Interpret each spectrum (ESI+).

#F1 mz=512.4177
64.989 (6), 80.032 (7), 89.060 (100, C4H9O2+), 133.086 (91, C6H13O3+), 156.930 (9), 177.113 (34, C8H17O4+), 256.265 (9, C16H34NO+), 289.204 (9), 327.201 (97, C14H31O8+ (C12H27N lost)), 356.761 (7)
Call: Ion C26H58NO8+, likely [M+NH4]+ of C26H54O8; structure open. Class: Organooxygen compounds. Estimated probability 0.95.
Chance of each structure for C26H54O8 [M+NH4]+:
  Dodecylheptaglycol, CCCCCCCCCCCCOCCOCCOCCOCCOCCOCCOCCO: 30%
  CCCCCCCCCCC(C)OCCOCCOCCOCCOCCOCCOCCO (in silico): 5%
  not listed: 65%

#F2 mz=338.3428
69.070 (11, C5H9+), 71.086 (11, C5H11+), 81.070 (16, C6H9+), 83.086 (22, C6H11+), 95.086 (11, C7H11+), 97.101 (26, C7H13+), 109.101 (11, C8H13+), 111.117 (14, C8H15+), 114.092 (11, C6H12NO+), 121.101 (12, C9H13+), 149.133 (12, C11H17+ (C11H27NO lost)), 303.305 (38, C22H39+ (H2O + NH3 lost)), 321.315 (36, C22H41O+ (NH3 lost)), 338.342 (100, C22H44NO+ precursor)
Call: C22H43NO, seen as [M+H]+: FA 22:1 amide. Class: fatty acid amide.

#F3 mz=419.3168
57.070 (36, C4H9+), 71.086 (100, C5H11+), 75.070 (3), 85.101 (59, C6H13+), 127.148 (3), 149.024 (98, C8H5O3+), 177.088 (5), 207.100 (17)
Call: Ion C26H43O4+; neutral C26H42O4, RDBE 6; structure open.

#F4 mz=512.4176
89.060 (88, C4H9O2+), 106.908 (6), 108.039 (7), 133.086 (100, C6H13O3+), 153.099 (8), 177.113 (18, C8H17O4+), 256.265 (11, C16H34NO+), 258.170 (8, C13H24NO4+), 265.284 (8), 283.176 (8, C12H27O7+), 327.202 (75, C14H31O8+ (C12H27N lost)), 434.963 (8), 467.035 (7)
Call: Ion C26H58NO8+, likely [M+NH4]+ of C26H54O8; structure open. Estimated probability 0.94.
Chance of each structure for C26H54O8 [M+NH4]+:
  Dodecylheptaglycol, CCCCCCCCCCCCOCCOCCOCCOCCOCCOCCOCCO: 30%
  CCCCCCCCCCC(C)OCCOCCOCCOCCOCCOCCOCCO (in silico): 5%
  not listed: 65%

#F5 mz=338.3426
57.070 (11, C4H9+), 69.070 (11, C5H9+), 71.086 (11, C5H11+), 81.070 (11, C6H9+), 83.086 (22, C6H11+), 95.086 (12, C7H11+), 97.101 (24, C7H13+), 109.101 (10, C8H13+), 111.117 (14, C8H15+), 121.102 (10, C9H13+), 135.117 (10, C10H15+), 303.304 (27, C22H39+ (H2O + NH3 lost)), 321.316 (33, C22H41O+ (NH3 lost)), 338.342 (100, C22H44NO+ precursor)
Call: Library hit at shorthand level: FA 22:1 amide | C22H43NO | [M+H]+.

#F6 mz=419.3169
57.070 (33, C4H9+), 71.086 (86, C5H11+), 78.995 (3), 85.101 (47, C6H13+), 87.986 (3), 127.148 (4, C9H19+), 149.024 (100, C8H5O3+), 177.088 (3), 207.099 (7), 257.193 (3), 283.152 (5)
Call: Ion C26H43O4+; neutral C26H42O4, RDBE 6; structure open.

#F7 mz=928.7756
90.933 (3), 135.893 (3), 138.015 (3), 184.074 (100, C5H15NO4P+), 422.885 (4), 525.003 (4), 552.829 (4), 554.766 (4), 797.987 (4), 888.912 (5), 921.020 (4)
Call: [M+H]+ of PC 46:1, C54H106NO8P (rule-based lipid annotation).

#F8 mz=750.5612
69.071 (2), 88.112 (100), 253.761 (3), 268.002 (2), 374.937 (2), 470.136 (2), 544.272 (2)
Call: No annotation.

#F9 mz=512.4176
66.047 (6), 89.060 (90, C4H9O2+), 91.108 (7), 112.119 (7), 133.086 (100, C6H13O3+), 137.879 (7), 177.113 (37, C8H17O4+), 239.149 (8, C10H23O6+), 256.263 (10, C16H34NO+), 288.092 (7), 327.202 (85, C14H31O8+ (C12H27N lost)), 363.663 (8), 368.230 (8), 405.422 (7)
Call: Ion C26H58NO8+, likely [M+NH4]+ of C26H54O8; structure open. Estimated probability 0.94.
Chance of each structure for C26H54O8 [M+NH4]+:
  Dodecylheptaglycol, CCCCCCCCCCCCOCCOCCOCCOCCOCCOCCOCCO: 30%
  CCCCCCCCCCC(C)OCCOCCOCCOCCOCCOCCOCCO (in silico): 5%
  not listed: 65%

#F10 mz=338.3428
57.070 (12, C4H9+), 71.086 (12, C5H11+), 81.070 (10, C6H9+), 83.086 (19, C6H11+), 95.086 (10, C7H11+), 97.101 (21, C7H13+), 109.101 (12, C8H13+), 111.117 (16, C8H15+), 114.091 (10, C6H12NO+), 121.101 (11, C9H13+), 135.117 (15, C10H15+), 303.305 (32, C22H39+ (H2O + NH3 lost)), 321.315 (30, C22H41O+ (NH3 lost)), 338.342 (100, C22H44NO+ precursor)
Call: Lipid FA 22:1 amide (C22H43NO, [M+H]+), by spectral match. Belongs to fatty acid amide.

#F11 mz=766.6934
95.085 (31, C7H11+), 102.128 (25), 365.673 (25), 495.440 (95, C31H59O4+), 507.441 (36, C32H59O4+), 521.456 (100, C33H61O4+), 623.617 (26)
Call: The ion is C47H92NO6+. Class: Glycerolipids. Estimated probability 1.00.

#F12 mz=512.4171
87.900 (6), 89.060 (85, C4H9O2+), 124.126 (6), 127.834 (7), 133.086 (100, C6H13O3+), 146.064 (8), 177.113 (30, C8H17O4+), 198.978 (7), 239.150 (13, C10H23O6+), 256.266 (9), 327.201 (100, C14H31O8+ (C12H27N lost)), 364.925 (9)
Call: Ion C26H58NO8+, likely [M+NH4]+ of C26H54O8; structure open. Estimated probability 0.94.
Chance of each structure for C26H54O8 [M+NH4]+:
  Dodecylheptaglycol, CCCCCCCCCCCCOCCOCCOCCOCCOCCOCCOCCO: 30%
  CCCCCCCCCCC(C)OCCOCCOCCOCCOCCOCCOCCO (in silico): 5%
  not listed: 65%

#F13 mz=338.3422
57.070 (12, C4H9+), 69.070 (12, C5H9+), 71.086 (13, C5H11+), 81.070 (13, C6H9+), 83.086 (20, C6H11+), 95.086 (16, C7H11+), 97.101 (32, C7H13+), 109.102 (10, C8H13+), 111.117 (17, C8H15+), 135.117 (14, C10H15+), 149.132 (10, C11H17+ (C11H27NO lost)), 303.305 (30, C22H39+ (H2O + NH3 lost)), 321.316 (33, C22H41O+ (NH3 lost)), 338.342 (100, C22H44NO+ precursor)
Call: C22H43NO, seen as [M+H]+: FA 22:1 amide. Class: fatty acid amide.

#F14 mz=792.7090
99.137 (16), 417.431 (21), 469.345 (19), 493.427 (61, C31H57O4+), 521.456 (100, C33H61O4+), 537.534 (17)
Call: Tentative composition C49H94NO6+.

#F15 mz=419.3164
57.070 (45, C4H9+), 71.086 (89, C5H11+), 85.101 (59, C6H13+), 90.105 (3), 107.050 (5, C7H7O+), 118.126 (3), 149.024 (100, C8H5O3+), 162.814 (4), 207.099 (9), 214.050 (4), 227.909 (4), 385.022 (4)
Call: C26H43O4+ fits the precursor and fragments; [M+H]+ of C26H42O4. Structure not assigned.

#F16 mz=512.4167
57.070 (7, C4H9+), 89.060 (81, C4H9O2+), 133.086 (100, C6H13O3+), 143.822 (8), 177.112 (43, C8H17O4+), 239.149 (8, C10H23O6+), 256.264 (18, C16H34NO+), 283.262 (7), 327.202 (96, C14H31O8+ (C12H27N lost))
Call: Ion C26H58NO8+, likely [M+NH4]+ of C26H54O8; structure open. Class: Organooxygen compounds. Estimated probability 0.94.
Chance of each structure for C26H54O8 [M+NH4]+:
  Dodecylheptaglycol, CCCCCCCCCCCCOCCOCCOCCOCCOCCOCCOCCO: 30%
  CCCCCCCCCCC(C)OCCOCCOCCOCCOCCOCCOCCO (in silico): 5%
  not listed: 65%

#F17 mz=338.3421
57.070 (11, C4H9+), 69.070 (12, C5H9+), 71.086 (10, C5H11+), 83.086 (21, C6H11+), 95.086 (17, C7H11+), 97.101 (27, C7H13+), 109.101 (11, C8H13+), 111.117 (15, C8H15+), 135.117 (16, C10H15+), 149.133 (12, C11H17+ (C11H27NO lost)), 163.148 (12, C12H19+ (C10H25NO lost)), 303.304 (29, C22H39+ (H2O + NH3 lost)), 321.315 (39, C22H41O+ (NH3 lost)), 338.342 (100, C22H44NO+ precursor)
Call: FA 22:1 amide, C22H43NO, [M+H]+ (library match). (fatty acid amide).

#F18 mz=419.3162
50.075 (2), 57.070 (34, C4H9+), 71.086 (91, C5H11+), 85.101 (53, C6H13+), 107.049 (4, C7H7O+), 127.148 (7, C9H19+), 149.024 (100, C8H5O3+), 177.089 (5), 207.099 (7), 289.727 (4), 324.066 (4)
Call: Best formula C26H42O4 as [M+H]+; not identified further.

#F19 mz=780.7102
140.004 (23), 141.055 (22, C7H9O3+), 267.971 (23), 481.426 (45, C30H57O4+), 507.441 (53, C32H59O4+), 509.460 (100), 535.472 (38, C34H63O4+), 544.589 (28), 549.486 (37), 559.446 (26)
Call: [M+NH4]+ of TG 45:1, C48H90O6 (rule-based lipid annotation).

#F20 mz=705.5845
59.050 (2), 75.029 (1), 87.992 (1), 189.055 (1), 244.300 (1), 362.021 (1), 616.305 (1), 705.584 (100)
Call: Unknown.

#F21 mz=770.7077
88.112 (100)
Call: No annotation.

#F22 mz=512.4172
77.949 (6), 89.060 (77, C4H9O2+), 133.086 (100, C6H13O3+), 151.017 (6), 168.841 (6), 177.113 (36, C8H17O4+), 199.775 (6), 237.138 (6), 256.263 (13), 262.937 (7), 283.176 (10, C12H27O7+), 325.818 (7), 327.201 (61, C14H31O8+ (C12H27N lost)), 395.149 (6)
Call: Ion C26H58NO8+, likely [M+NH4]+ of C26H54O8; structure open. Class: Organooxygen compounds. Estimated probability 0.94.
Chance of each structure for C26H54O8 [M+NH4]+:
  Dodecylheptaglycol, CCCCCCCCCCCCOCCOCCOCCOCCOCCOCCOCCO: 30%
  CCCCCCCCCCC(C)OCCOCCOCCOCCOCCOCCOCCO (in silico): 5%
  not listed: 65%

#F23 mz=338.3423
57.070 (14, C4H9+), 69.070 (11, C5H9+), 81.070 (15, C6H9+), 83.086 (24, C6H11+), 95.086 (13, C7H11+), 97.101 (23, C7H13+), 109.101 (16, C8H13+), 111.117 (16, C8H15+), 114.092 (16, C6H12NO+), 135.117 (13, C10H15+), 149.133 (11, C11H17+ (C11H27NO lost)), 303.305 (28, C22H39+ (H2O + NH3 lost)), 321.316 (37, C22H41O+ (NH3 lost)), 338.342 (100, C22H44NO+ precursor)
Call: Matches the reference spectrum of FA 22:1 amide: C22H43NO, ion [M+H]+.

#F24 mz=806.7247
74.000 (10), 88.064 (11), 96.013 (10), 363.231 (13), 507.440 (46, C32H59O4+), 521.450 (12), 535.473 (100, C34H63O4+), 565.042 (12), 575.504 (12, C37H67O4+)
Call: Lipid: TG 47:2 (C50H92O6, [M+NH4]+).

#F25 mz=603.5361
69.070 (20, C5H9+), 81.070 (9, C6H9+), 83.086 (16, C6H11+), 95.086 (21, C7H11+), 97.102 (6, C7H13+), 109.101 (17, C8H13+), 121.102 (5, C9H13+), 123.117 (5, C9H15+), 135.117 (7, C10H15+), 241.887 (5), 265.253 (26, C18H33O+), 338.027 (4), 550.634 (6), 603.536 (100, C39H71O4+ precursor)
Call: Ion C39H71O4+, likely [M+H-H2O]+ of C39H72O5; structure open. Estimated probability 0.96.

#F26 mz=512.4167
57.070 (7, C4H9+), 89.060 (80, C4H9O2+), 117.018 (6, C4H5O4+), 128.002 (6), 133.086 (100, C6H13O3+), 177.112 (33, C8H17O4+), 256.264 (17, C16H34NO+), 283.175 (8, C12H27O7+), 298.137 (7), 327.201 (89, C14H31O8+ (C12H27N lost))
Call: Ion C26H58NO8+, likely [M+NH4]+ of C26H54O8; structure open. Class: Organooxygen compounds. Estimated probability 0.95.
Chance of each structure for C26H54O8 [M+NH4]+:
  Dodecylheptaglycol, CCCCCCCCCCCCOCCOCCOCCOCCOCCOCCOCCO: 30%
  CCCCCCCCCCC(C)OCCOCCOCCOCCOCCOCCOCCO (in silico): 5%
  not listed: 65%

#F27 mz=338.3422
57.070 (11, C4H9+), 71.086 (13, C5H11+), 81.070 (12, C6H9+), 83.086 (22, C6H11+), 95.086 (13, C7H11+), 97.101 (28, C7H13+), 109.101 (15, C8H13+), 111.117 (14, C8H15+), 123.117 (12, C9H15+), 135.117 (11, C10H15+), 149.133 (15, C11H17+ (C11H27NO lost)), 303.305 (29, C22H39+ (H2O + NH3 lost)), 321.315 (40, C22H41O+ (NH3 lost)), 338.342 (100, C22H44NO+ precursor)
Call: FA 22:1 amide, C22H43NO, [M+H]+ (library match). Class: fatty acid amide.

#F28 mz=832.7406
199.213 (15), 237.218 (14), 243.121 (14), 311.257 (22), 390.453 (13), 401.170 (15), 533.452 (19), 547.473 (35, C35H63O4+), 561.489 (100, C36H65O4+)
Call: Lipid: TG 49:3 (C52H94O6, [M+NH4]+).

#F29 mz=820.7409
71.086 (4, C5H11+), 83.086 (5, C6H11+), 95.086 (12, C7H11+), 97.102 (5, C7H13+), 109.101 (10, C8H13+), 123.117 (9, C9H15+), 237.223 (5), 265.253 (10, C18H33O+), 521.457 (70, C33H61O4+), 535.469 (5), 547.472 (29, C35H63O4+), 549.489 (100, C35H65O4+), 575.506 (36, C37H67O4+), 603.535 (11, C39H71O4+)
Call: Level 3: TG 48:2 | C51H94O6 | [M+NH4]+.

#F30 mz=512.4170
65.918 (6), 89.060 (76, C4H9O2+), 103.850 (8), 116.921 (7), 133.086 (100, C6H13O3+), 159.053 (7), 177.112 (34, C8H17O4+), 239.149 (9, C10H23O6+), 256.264 (10, C16H34NO+), 283.265 (10), 327.202 (88, C14H31O8+ (C12H27N lost)), 381.740 (7)
Call: Ion C26H58NO8+, likely [M+NH4]+ of C26H54O8; structure open. Class: Organooxygen compounds. Estimated probability 0.94.
Chance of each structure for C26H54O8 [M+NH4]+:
  Dodecylheptaglycol, CCCCCCCCCCCCOCCOCCOCCOCCOCCOCCOCCO: 30%
  CCCCCCCCCCC(C)OCCOCCOCCOCCOCCOCCOCCO (in silico): 5%
  not listed: 65%

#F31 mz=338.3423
57.070 (10, C4H9+), 69.070 (11, C5H9+), 71.086 (10, C5H11+), 81.070 (11, C6H9+), 83.086 (19, C6H11+), 95.086 (12, C7H11+), 97.101 (24, C7H13+), 109.101 (10, C8H13+), 111.117 (15, C8H15+), 114.091 (10, C6H12NO+), 149.133 (10, C11H17+ (C11H27NO lost)), 303.304 (30, C22H39+ (H2O + NH3 lost)), 321.315 (32, C22H41O+ (NH3 lost)), 338.342 (100, C22H44NO+ precursor)
Call: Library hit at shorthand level: FA 22:1 amide | C22H43NO | [M+H]+.

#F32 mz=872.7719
180.987 (12), 182.912 (16), 201.232 (14), 298.355 (16), 465.751 (14), 519.654 (16), 544.482 (15), 573.487 (79, C37H65O4+), 575.506 (100, C37H67O4+), 601.520 (30, C39H69O4+), 679.324 (16), 831.773 (15)
Call: [M+NH4]+ of TG 52:4, C55H98O6 (rule-based lipid annotation).

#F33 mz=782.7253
59.050 (20, C3H7O+), 118.963 (16), 378.691 (21), 473.087 (21), 495.441 (28, C31H59O4+), 509.455 (100, C32H61O4+), 523.471 (75, C33H63O4+), 537.488 (88, C34H65O4+), 619.250 (18), 726.463 (20)
Call: Lipid: TG 45:0 (C48H92O6, [M+NH4]+).

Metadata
Species: Homo sapiens
Mass spectrometer: Thermo Q Exactive Orbitrap
Study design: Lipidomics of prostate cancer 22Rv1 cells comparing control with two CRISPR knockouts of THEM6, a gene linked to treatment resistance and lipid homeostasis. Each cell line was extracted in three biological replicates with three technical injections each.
Material: prostate cancer cells
Strain: 22Rv1
Extract: butanol-methanol 1:1
Genotype: THEM6 knockout 2 (CRISPR)
Run details: condition: 22rv1_T6_KO2
Project: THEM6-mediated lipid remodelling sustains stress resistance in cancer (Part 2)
